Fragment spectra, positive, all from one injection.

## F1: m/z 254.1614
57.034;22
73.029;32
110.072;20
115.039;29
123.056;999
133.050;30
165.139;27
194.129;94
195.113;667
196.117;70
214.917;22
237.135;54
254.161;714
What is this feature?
Ion formula C11H20N5O2+; adduct and structure open. RT = 9.7 min.
Assigned peaks: 123.056 C6H7N2O+; 194.129 C10H16N3O+; 195.113 C10H15N2O2+; 237.135 C11H17N4O2+

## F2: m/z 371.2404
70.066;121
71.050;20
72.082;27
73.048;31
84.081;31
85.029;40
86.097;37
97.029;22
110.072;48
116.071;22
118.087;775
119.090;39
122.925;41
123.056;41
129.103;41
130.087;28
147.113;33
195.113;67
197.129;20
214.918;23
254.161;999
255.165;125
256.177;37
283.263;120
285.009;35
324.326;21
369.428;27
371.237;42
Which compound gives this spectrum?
Unknown. RT = 9.7 min

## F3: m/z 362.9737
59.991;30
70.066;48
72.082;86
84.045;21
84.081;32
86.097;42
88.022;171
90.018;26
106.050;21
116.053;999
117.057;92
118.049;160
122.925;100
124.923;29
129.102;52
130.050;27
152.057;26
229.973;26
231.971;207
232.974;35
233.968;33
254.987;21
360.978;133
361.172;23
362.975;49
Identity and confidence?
No confident match or formula. RT = 9.8 min

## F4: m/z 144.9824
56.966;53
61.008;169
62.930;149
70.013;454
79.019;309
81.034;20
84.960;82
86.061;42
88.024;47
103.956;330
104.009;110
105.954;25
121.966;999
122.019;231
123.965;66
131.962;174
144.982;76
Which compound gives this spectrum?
Not annotated. RT = 10.0 min

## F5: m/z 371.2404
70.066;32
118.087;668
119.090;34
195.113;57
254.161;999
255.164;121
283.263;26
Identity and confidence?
Unknown. RT = 10.1 min

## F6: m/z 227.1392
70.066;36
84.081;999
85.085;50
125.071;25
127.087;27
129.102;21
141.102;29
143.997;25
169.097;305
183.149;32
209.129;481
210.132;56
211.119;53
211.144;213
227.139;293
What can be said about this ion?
Likely formula C11H18N2O3 ([M+H]+, ion C11H19N2O3+). RT = 10.4 min.
Assigned peaks: 84.081 C5H10N+; 169.097 C8H13N2O2+; 209.129 C11H17N2O2+; 227.139 C11H19N2O3+ precursor
Ranked candidates for C11H18N2O3 [M+H]+: 1-(piperidine-2-carbonyl)pyrrolidine-2-carboxylic acid, O=C(O)C1CCCN1C(=O)C1CCCCN1 0.19; CC1(C(=O)N2CCCC2C(=O)O)CCCN1 0.03; not listed 0.78

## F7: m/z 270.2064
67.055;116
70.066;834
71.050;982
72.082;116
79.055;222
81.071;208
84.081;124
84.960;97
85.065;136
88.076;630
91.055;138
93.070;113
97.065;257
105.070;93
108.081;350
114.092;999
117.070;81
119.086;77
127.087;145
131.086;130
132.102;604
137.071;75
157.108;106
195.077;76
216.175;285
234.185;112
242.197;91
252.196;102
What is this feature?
Ion formula C15H28NO3+; adduct and structure open. RT = 10.5 min.
Assigned peaks: 67.055 C5H7+; 70.066 C4H8N+; 71.050 C4H7O+; 72.082 C4H10N+; 79.055 C6H7+; 81.071 C6H9+; 84.081 C5H10N+; 85.065 C5H9O+; 88.076 C4H10NO+; 91.055 C7H7+; 93.070 C7H9+; 97.065 C6H9O+; 105.070 C8H9+; 108.081 C7H10N+; 114.092 C6H12NO+; 117.070 C9H9+; 119.086 C9H11+; 131.086 C10H11+; 132.102 C6H14NO2+; 216.175 C15H22N+; 234.185 C15H24NO+; 252.196 C15H26NO2+

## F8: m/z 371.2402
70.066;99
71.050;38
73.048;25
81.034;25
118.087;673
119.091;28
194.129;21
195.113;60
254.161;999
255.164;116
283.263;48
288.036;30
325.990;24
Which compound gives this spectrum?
Unknown. RT = 10.5 min

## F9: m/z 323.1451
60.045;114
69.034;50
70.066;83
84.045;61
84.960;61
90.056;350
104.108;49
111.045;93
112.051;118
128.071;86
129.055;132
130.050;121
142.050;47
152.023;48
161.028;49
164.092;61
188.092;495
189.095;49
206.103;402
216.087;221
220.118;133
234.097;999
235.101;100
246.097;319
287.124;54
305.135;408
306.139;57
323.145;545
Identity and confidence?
Likely formula C12H22N2O8 ([M+H]+, ion C12H23N2O8+). RT = 11.3 min.
Assigned peaks: 60.045 C2H6NO+; 69.034 C4H5O+; 70.066 C4H8N+; 84.045 C4H6NO+; 90.056 C3H8NO2+; 104.108 C5H14NO+; 111.045 C6H7O2+; 128.071 C6H10NO2+; 129.055 C6H9O3+; 130.050 C5H8NO3+; 142.050 C6H8NO3+; 164.092 C6H14NO4+; 188.092 C8H14NO4+; 206.103 C8H16NO5+; 216.087 C9H14NO5+; 220.118 C9H18NO5+; 234.097 C9H16NO6+; 246.097 C10H16NO6+; 305.135 C12H21N2O7+; 323.145 C12H23N2O8+ precursor

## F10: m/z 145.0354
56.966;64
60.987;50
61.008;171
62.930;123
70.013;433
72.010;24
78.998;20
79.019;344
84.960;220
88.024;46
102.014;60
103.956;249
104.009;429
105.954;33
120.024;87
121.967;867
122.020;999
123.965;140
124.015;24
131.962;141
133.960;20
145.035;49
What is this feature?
Not annotated. RT = 11.4 min

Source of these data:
Sample origin: Streptomyces nojiriensis
MS platform: Q Exactive HF
Preparation in this study: Culture extract analysed by LC-MS/MS on a Q Exactive HF; HPLC with UV detection at 310 and 420 nm; molecular networking on GNPS.
Genome: CP071139
Strain: JCM 3382
Genotype: wild type
Material: culture extract
Title: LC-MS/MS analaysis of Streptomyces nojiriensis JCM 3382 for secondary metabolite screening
Tags: Streptomyces nojiriensis JCM 3382, antibiotics, nojirimycin, biosynthetic gene cluster, secondary metabolism, comparative genomics
Accession: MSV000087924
